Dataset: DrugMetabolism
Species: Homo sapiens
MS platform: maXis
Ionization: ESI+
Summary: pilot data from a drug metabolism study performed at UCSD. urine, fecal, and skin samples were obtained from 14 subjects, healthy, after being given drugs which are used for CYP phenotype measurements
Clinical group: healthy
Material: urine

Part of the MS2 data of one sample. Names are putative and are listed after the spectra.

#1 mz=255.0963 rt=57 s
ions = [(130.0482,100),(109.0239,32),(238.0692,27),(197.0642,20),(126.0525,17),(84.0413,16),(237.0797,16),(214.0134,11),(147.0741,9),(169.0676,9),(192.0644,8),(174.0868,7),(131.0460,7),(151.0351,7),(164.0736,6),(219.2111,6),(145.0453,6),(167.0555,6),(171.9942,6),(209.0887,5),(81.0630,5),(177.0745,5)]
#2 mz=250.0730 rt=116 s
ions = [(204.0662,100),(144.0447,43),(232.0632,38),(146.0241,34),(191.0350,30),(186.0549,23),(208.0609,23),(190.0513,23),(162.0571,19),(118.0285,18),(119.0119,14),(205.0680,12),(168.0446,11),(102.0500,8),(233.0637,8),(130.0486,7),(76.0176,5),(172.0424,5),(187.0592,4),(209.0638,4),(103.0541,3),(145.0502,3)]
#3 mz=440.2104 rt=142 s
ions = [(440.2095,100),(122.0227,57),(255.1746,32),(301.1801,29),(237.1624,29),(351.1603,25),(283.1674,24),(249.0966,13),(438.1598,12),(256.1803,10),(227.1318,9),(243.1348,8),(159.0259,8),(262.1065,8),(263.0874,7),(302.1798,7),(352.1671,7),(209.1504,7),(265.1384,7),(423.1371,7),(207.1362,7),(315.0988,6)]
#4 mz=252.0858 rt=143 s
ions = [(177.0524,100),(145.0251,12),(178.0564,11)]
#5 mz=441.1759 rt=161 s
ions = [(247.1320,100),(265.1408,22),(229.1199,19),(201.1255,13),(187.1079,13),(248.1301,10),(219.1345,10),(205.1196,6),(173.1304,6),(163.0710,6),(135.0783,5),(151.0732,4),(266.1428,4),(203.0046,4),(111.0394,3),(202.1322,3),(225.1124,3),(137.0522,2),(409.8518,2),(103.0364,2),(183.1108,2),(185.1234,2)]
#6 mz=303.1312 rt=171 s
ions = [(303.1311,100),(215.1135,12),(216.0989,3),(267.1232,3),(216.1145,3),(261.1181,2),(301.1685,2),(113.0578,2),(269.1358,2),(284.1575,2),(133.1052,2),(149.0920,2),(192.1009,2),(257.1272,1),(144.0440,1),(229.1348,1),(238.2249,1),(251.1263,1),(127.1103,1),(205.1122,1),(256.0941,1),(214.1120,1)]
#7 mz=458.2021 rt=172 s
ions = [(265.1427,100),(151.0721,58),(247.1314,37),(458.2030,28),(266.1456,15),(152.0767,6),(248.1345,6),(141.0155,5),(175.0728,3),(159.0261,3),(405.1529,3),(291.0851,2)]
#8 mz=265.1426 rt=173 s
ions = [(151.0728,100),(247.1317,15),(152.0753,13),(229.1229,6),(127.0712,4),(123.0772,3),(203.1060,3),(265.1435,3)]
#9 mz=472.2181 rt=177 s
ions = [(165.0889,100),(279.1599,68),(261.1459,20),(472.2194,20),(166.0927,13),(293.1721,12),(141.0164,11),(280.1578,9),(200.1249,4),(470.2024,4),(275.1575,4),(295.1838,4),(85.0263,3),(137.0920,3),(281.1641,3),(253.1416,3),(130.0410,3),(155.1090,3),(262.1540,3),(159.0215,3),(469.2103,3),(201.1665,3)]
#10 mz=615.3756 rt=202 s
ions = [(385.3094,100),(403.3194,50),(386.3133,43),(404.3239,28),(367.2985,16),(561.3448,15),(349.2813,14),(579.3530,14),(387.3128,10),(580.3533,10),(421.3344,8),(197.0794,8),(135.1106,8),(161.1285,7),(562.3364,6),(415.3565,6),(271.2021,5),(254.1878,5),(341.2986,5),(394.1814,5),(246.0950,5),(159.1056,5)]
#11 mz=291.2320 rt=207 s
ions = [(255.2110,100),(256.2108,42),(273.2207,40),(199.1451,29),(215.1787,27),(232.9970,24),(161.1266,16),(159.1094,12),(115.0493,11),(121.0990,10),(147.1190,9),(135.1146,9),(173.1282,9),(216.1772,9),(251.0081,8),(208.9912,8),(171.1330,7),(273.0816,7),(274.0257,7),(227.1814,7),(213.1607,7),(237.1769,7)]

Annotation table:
1 (255.0963): The ion is C11H15N2O5+. Likely class: Carboxylic acids and derivatives.
Assigned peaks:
238.0692 C11H12NO5+ (loss of NH3)
192.0644 C10H10NO3+ (loss of CH5NO2)
177.0745 C7H13O5+ (loss of C4H2N2)
151.0351 C3H7N2O5+
147.0741 C5H11N2O3+
131.0460 C4H7N2O3+
130.0482 C5H8NO3+
2 (250.0730): Likely formula C9H15NO5S ([M+H]+, ion C9H16NO5S+). Likely class: Carboxylic acids and derivatives.
Assigned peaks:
232.0632 C9H14NO4S+ (loss of H2O)
208.0609 C7H14NO4S+ (loss of C2H2O)
204.0662 C8H14NO3S+ (loss of CH2O2)
191.0350 C7H11O4S+ (loss of C2H5NO)
190.0513 C7H12NO3S+ (loss of C2H4O2)
172.0424 C7H10NO2S+ (loss of C2H6O3)
162.0571 C6H12NO2S+ (loss of C3H4O3)
144.0447 C9H6NO+
130.0486 C5H8NO3+
118.0285 C7H4NO+
Chance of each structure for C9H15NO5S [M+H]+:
0.32 CC(=O)NC(CSCC(C)C(=O)O)C(=O)O
0.07 CC(=O)NC(CSCCCC(=O)O)C(=O)O (in silico)
0.03 3-[(2R)-2-acetamido-2-carboxyethyl]sulfanylbutanoic acid, CC(=O)NC(CSC(C)CC(=O)O)C(=O)O
0.58 something else
3 (440.2104): No annotation.
4 (252.0858): The ion is C12H14NO5+.
Assigned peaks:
177.0524 C10H9O3+ (loss of C2H5NO2)
5 (441.1759): Likely formula C21H28O10 ([M+H]+, ion C21H29O10+).
Assigned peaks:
265.1408 C15H21O4+
247.1320 C15H19O3+
229.1199 C15H17O2+
205.1196 C13H17O2+
203.0046 C3H7O10+
201.1255 C14H17O+
173.1304 C13H17+
151.0732 C9H11O2+
135.0783 C9H11O+
6 (303.1312): The ion is C14H20N2NaO4+. Likely class: Carboxylic acids and derivatives. Another ion of the same compound would help confirm this.
Assigned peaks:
303.1311 C14H20N2NaO4+ (precursor)
261.1181 C12H18N2NaO3+ (loss of C2H2O)
257.1272 C13H18N2NaO2+ (loss of CH2O2)
256.0941 C13H15NNaO3+ (loss of CH5NO)
229.1348 C14H17N2O+ (loss of H3NaO3)
215.1135 C11H16N2NaO+ (loss of C3H4O3)
192.1009 C11H14NO2+
144.0440 C9H6NO+
127.1103 C8H15O+
7 (458.2021): Likely formula C21H28O10 ([M+NH4]+, ion C21H32NO10+). Likely class: Organooxygen compounds.
Assigned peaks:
458.2030 C21H32NO10+ (precursor)
265.1427 C15H21O4+
247.1314 C15H19O3+
Chance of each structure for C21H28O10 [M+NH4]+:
0.45 gamma-CEHC glucuronide, Cc1c(OC2OC(C(=O)O)C(O)C(O)C2O)cc2c(c1C)OC(C)(CCC(=O)O)CC2
0.55 something else
8 (265.1426): Neutral formula C15H20O4 ([M+H]+); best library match Gamma-CEHC, SMILES Cc1c(O)cc2c(c1C)OC(C)(CCC(=O)O)CC2. Belongs to Benzopyrans. Possibly an in-source product of 7.
Assigned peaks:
265.1435 C15H21O4+ (precursor)
247.1317 C15H19O3+ (loss of H2O)
229.1229 C15H17O2+ (loss of 2 H2O)
203.1060 C13H15O2+ (loss of C2H6O2)
9 (472.2181): The ion is C22H34NO10+. Likely class: Organooxygen compounds.
Assigned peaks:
472.2194 C22H34NO10+ (precursor)
293.1721 C17H25O4+
261.1459 C16H21O3+
165.0889 C10H13O2+
141.0164 C6H5O4+
10 (615.3756): Likely formula C32H54O11 ([M+H]+, ion C32H55O11+). Likely class: Steroids and steroid derivatives.
Assigned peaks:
579.3530 C32H51O9+ (loss of 2 H2O)
561.3448 C32H49O8+ (loss of 3 H2O)
415.3565 C28H47O2+
403.3194 C26H43O3+
385.3094 C26H41O2+
271.2021 C19H27O+
197.0794 C10H13O4+
11 (291.2320): The ion is C19H31O2+.
Assigned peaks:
273.2207 C19H29O+ (loss of H2O)
255.2110 C19H27+ (loss of 2 H2O)
215.1787 C16H23+ (loss of C3H8O2)
213.1607 C16H21+ (loss of C3H10O2)
135.1146 C10H15+
121.0990 C9H13+
